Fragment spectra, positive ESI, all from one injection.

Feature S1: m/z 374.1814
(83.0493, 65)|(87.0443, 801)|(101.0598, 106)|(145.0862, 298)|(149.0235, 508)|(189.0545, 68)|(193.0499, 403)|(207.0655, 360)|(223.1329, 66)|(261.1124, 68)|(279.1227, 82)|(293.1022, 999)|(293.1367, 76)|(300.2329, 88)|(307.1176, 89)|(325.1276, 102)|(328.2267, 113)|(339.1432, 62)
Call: C17H28NO8+; most likely C17H24O8 as [M+NH4]+. No structure assigned. Retention time: 6.6 min.
Peaks: 339.1432 C17H23O7+; 325.1276 C16H21O7+; 307.1176 C16H19O6+; 293.1022 C15H17O6+; 279.1227 C15H19O5+; 261.1124 C15H17O4+; 223.1329 C13H19O3+; 193.0499 C10H9O4+; 189.0545 C11H9O3+; 149.0235 C8H5O3+; 145.0862 C7H13O3+; 101.0598 C5H9O2+; 87.0443 C4H7O2+; 83.0493 C5H7O+

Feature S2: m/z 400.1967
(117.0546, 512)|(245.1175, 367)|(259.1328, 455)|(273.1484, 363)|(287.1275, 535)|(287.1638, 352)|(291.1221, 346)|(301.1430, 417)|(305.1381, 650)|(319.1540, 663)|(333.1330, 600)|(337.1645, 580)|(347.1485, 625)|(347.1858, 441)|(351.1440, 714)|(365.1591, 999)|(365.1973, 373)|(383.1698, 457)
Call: C19H30NO8+; most likely C19H26O8 as [M+NH4]+. No structure assigned. Retention time: 6.6 min.
Peaks: 383.1698 C19H27O8+; 365.1591 C19H25O7+; 351.1440 C18H23O7+; 347.1485 C19H23O6+; 337.1645 C18H25O6+; 333.1330 C18H21O6+; 319.1540 C18H23O5+; 305.1381 C17H21O5+; 301.1430 C18H21O4+; 291.1221 C16H19O5+; 287.1638 C18H23O3+; 287.1275 C17H19O4+; 273.1484 C17H21O3+; 259.1328 C16H19O3+; 117.0546 C5H9O3+

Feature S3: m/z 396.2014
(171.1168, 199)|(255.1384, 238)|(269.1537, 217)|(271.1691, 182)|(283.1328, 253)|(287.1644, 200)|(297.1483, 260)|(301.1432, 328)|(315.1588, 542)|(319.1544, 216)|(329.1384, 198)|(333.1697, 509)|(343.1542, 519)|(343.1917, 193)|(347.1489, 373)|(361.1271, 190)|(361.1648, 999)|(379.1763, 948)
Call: C20H30NO7+; most likely C20H26O7 as [M+NH4]+. No structure assigned. Retention time: 6.6 min.
Peaks: 379.1763 C20H27O7+; 361.1648 C20H25O6+; 347.1489 C19H23O6+; 343.1542 C20H23O5+; 333.1697 C19H25O5+; 329.1384 C19H21O5+; 319.1544 C18H23O5+; 315.1588 C19H23O4+; 301.1432 C18H21O4+; 297.1483 C19H21O3+; 287.1644 C18H23O3+; 283.1328 C18H19O3+; 271.1691 C18H23O2+; 269.1537 C18H21O2+; 255.1384 C17H19O2+; 171.1168 C13H15+

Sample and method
Organism listed for the study: Coral reef
Preparation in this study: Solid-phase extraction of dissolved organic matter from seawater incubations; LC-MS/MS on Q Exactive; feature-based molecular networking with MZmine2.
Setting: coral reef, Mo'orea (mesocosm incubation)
Material: seawater exudate (dissolved organic matter)
Dataset: IIN - Coral Reef Metabolites Moorea
